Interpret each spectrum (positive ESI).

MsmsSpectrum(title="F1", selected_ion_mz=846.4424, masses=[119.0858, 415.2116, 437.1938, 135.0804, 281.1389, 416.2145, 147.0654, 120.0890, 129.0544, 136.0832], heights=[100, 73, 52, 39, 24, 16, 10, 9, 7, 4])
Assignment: Not annotated. Retention 357 s.

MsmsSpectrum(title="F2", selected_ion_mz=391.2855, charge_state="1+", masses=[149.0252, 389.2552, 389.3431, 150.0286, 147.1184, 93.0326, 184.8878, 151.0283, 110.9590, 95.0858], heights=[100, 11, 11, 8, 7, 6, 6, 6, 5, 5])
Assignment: C24H39O4+; most likely C24H38O4 as [M+H]+. No structure assigned. Confidence 0.90. Retention 567 s.
Annotated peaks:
149.0252: C8H5O3+
147.1184: C11H15+
95.0858: C7H11+
93.0326: C6H5O+

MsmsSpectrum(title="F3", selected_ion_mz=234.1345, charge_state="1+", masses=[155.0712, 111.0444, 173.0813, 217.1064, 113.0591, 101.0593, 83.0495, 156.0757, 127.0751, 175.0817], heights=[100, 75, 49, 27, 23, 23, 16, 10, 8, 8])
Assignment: The ion is C10H20NO5+. Confidence 1.00. Retention 192 s.
Annotated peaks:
217.1064: C10H17O5+ (loss of NH3)
173.0813: C8H13O4+ (loss of C2H7NO)
155.0712: C8H11O3+ (loss of C2H9NO2)
127.0751: C7H11O2+
113.0591: C6H9O2+
111.0444: C6H7O2+
101.0593: C5H9O2+
83.0495: C5H7O+

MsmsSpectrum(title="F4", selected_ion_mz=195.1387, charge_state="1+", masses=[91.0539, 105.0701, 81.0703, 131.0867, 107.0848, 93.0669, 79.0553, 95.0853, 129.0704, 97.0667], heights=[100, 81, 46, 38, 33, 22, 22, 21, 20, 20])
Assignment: The ion is C12H19O2+. Confidence 1.00. Retention 411 s.
Annotated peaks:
131.0867: C10H11+ (loss of C2H8O2)
129.0704: C10H9+ (loss of C2H10O2)
107.0848: C8H11+ (loss of C4H8O2)
105.0701: C8H9+ (loss of C4H10O2)
95.0853: C7H11+
91.0539: C7H7+
81.0703: C6H9+
79.0553: C6H7+
Ranked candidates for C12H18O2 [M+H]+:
Sedanolide, CCCCC1OC(=O)C2=CCCCC21 28%
Cnidilide, CCCCC1OC(=O)C2C=CCCC12 21%
1-hydroxy-8-methyltricyclo[5.2.2.04,8]undecan-3-one, CC12CC3(O)CCC1CCC2C(=O)C3 7%
something else 44%

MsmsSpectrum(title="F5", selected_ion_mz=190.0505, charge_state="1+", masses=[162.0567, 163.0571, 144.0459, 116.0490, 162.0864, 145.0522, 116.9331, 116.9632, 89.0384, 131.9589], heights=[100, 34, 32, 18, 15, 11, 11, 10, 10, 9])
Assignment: C10H8NO3+; most likely C10H7NO3 as [M+H]+. No structure assigned. Confidence 0.98. Retention 110 s.
Annotated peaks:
162.0567: C9H8NO2+ (loss of CO)
144.0459: C9H6NO+ (loss of CH2O2)
116.0490: C8H6N+ (loss of C2H2O3)
89.0384: C7H5+
Ranked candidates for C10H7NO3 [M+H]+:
8-hydroxy-2-quinolinecarboxylic acid, O=C(O)c1ccc2cccc(O)c2n1 10%
Kynurenic acid, O=C(O)c1cc(=O)c2ccccc2[nH]1 5%
something else 85%

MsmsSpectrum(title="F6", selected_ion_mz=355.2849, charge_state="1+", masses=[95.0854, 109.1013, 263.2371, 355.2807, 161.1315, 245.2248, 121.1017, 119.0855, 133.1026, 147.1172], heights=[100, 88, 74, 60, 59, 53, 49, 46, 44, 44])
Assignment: Level 3: C21H38O4 | [M+H]+ | MG 18:2 or isomer. Retention 467 s.
Annotated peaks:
263.2371: C18H31O+ (loss of C3H8O3)
245.2248: C18H29+
161.1315: C12H17+
147.1172: C11H15+
133.1026: C10H13+
121.1017: C9H13+
119.0855: C9H11+
109.1013: C8H13+
95.0854: C7H11+

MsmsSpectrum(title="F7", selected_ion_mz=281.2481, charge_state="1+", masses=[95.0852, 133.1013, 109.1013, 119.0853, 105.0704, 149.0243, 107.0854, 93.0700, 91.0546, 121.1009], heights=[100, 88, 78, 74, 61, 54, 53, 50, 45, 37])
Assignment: Tentative: FA 18:2 (C18H32O2, [M+H]+). Retention 496 s.
Annotated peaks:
133.1013: C10H13+
121.1009: C9H13+
119.0853: C9H11+
109.1013: C8H13+
107.0854: C8H11+
105.0704: C8H9+
95.0852: C7H11+
93.0700: C7H9+
91.0546: C7H7+

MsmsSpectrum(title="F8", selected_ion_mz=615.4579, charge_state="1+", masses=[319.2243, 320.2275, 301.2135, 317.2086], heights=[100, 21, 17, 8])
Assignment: The ion is C36H64NaO6+. Likely class: Fatty Acyls. Confidence 0.96. Retention 404 s.
Annotated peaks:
301.2135: C18H30NaO2+

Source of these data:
Organism: Homo sapiens
Acquired on: maXis
Material: breast milk
Method: RPLC positive mode, maXis impact HD
Study: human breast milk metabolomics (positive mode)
